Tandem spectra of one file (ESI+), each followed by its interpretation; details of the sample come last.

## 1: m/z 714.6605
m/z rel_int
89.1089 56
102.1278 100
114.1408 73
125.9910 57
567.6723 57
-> Unassigned. RT = 713 s CE 30.

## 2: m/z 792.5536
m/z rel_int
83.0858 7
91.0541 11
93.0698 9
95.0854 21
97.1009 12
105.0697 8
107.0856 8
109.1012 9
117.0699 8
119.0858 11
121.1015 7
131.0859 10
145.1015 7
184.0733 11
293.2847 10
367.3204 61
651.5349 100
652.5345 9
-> Ion formula C45H79NO8P+; adduct and structure open. Likely class: Glycerophospholipids. RT = 751 s CE 30.
Annotated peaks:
  83.0858 C6H11+
  91.0541 C7H7+
  93.0698 C7H9+
  95.0854 C7H11+
  97.1009 C7H13+
  105.0697 C8H9+
  107.0856 C8H11+
  109.1012 C8H13+
  117.0699 C9H9+
  119.0858 C9H11+
  121.1015 C9H13+
  131.0859 C10H11+
  145.1015 C11H13+
  184.0733 C5H15NO4P+
  367.3204 C23H43O3+
  651.5349 C43H71O4+

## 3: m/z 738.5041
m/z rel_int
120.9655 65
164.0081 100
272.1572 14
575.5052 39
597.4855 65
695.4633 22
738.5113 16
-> Ion C39H74NNaO8P+, likely [M+Na]+ of C39H74NO8P; structure open. Likely class: Glycerophospholipids. RT = 720 s CE 30.
Annotated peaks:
  164.0081 C2H8NNaO4P+
  738.5113 C39H74NNaO8P+ (precursor)

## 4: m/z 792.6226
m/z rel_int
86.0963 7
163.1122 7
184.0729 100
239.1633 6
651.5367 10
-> Not annotated. RT = 735 s CE 30.

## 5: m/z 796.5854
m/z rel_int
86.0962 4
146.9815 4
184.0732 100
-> Ion C45H83NO8P+, likely [M+H]+ of C45H82NO8P; structure open. Likely class: Glycerophospholipids. RT = 736 s CE 30.
Annotated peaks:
  86.0962 C5H12N+
  184.0732 C5H15NO4P+

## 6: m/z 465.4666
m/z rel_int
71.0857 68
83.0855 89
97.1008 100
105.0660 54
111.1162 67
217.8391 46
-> Tentative composition C31H61O2+. RT = 743 s CE 30.
Annotated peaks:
  71.0857 C5H11+
  83.0855 C6H11+
  97.1008 C7H13+
  111.1162 C8H15+

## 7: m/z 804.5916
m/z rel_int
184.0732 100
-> Ion C47H83NO7P+, likely [M+H]+ of C47H82NO7P; structure open. Likely class: Glycerophospholipids. RT = 730 s CE 30.
Annotated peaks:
  184.0732 C5H15NO4P+

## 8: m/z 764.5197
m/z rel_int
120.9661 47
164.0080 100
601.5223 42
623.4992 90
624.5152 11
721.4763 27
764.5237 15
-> Ion C41H76NNaO8P+, likely [M+Na]+ of C41H76NO8P; structure open. Likely class: Glycerophospholipids. RT = 724 s CE 30.
Annotated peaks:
  164.0080 C2H8NNaO4P+
  623.4992 C39H68NaO4+
  721.4763 C39H71NaO8P+ loss of C2H5N
  764.5237 C41H76NNaO8P+ (precursor)

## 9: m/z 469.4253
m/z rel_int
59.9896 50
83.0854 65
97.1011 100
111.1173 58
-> Ion formula C29H57O4+; adduct and structure open. RT = 733 s CE 30.
Annotated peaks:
  83.0854 C6H11+
  97.1011 C7H13+
  111.1173 C8H15+
Structure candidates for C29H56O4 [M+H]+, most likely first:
  0.34 2-ethylhexyl 12-propanoyloxyoctadecanoate, CCCCCCC(CCCCCCCCCCC(=O)OCC(CC)CCCC)OC(=O)CC
  0.66 not listed

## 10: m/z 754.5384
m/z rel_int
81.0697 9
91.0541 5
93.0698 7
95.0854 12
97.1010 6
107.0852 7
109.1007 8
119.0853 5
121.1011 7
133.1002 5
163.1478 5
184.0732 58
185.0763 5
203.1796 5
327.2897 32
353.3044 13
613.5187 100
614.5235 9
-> Ion formula C42H77NO8P+; adduct and structure open. Likely class: Glycerophospholipids. RT = 748 s CE 30.
Annotated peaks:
  81.0697 C6H9+
  91.0541 C7H7+
  93.0698 C7H9+
  95.0854 C7H11+
  97.1010 C7H13+
  107.0852 C8H11+
  109.1007 C8H13+
  119.0853 C9H11+
  121.1011 C9H13+
  133.1002 C10H13+
  163.1478 C12H19+
  184.0732 C5H15NO4P+
  203.1796 C15H23+
  327.2897 C20H39O3+
  353.3044 C22H41O3+
  613.5187 C40H69O4+

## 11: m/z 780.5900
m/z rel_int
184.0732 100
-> Ion formula C45H83NO7P+; adduct and structure open. RT = 731 s CE 30.
Annotated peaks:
  184.0732 C5H15NO4P+

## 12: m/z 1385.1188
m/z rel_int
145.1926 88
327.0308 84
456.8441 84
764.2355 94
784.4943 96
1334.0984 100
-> Unassigned. RT = 744 s CE 30.

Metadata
Source: Caenorhabditis elegans
MS platform: Thermo Orbitrap ID-X Tribrid
Study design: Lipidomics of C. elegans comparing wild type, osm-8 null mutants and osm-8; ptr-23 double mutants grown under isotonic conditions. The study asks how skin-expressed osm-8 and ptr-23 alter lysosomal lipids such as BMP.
Medium: NGM plates with OP50, 51 mM NaCl
Time: day 1 adult
Method: positive mode lipidomics, C18
Genotype: wild type
Material: whole worms (day 1 adults)
Study: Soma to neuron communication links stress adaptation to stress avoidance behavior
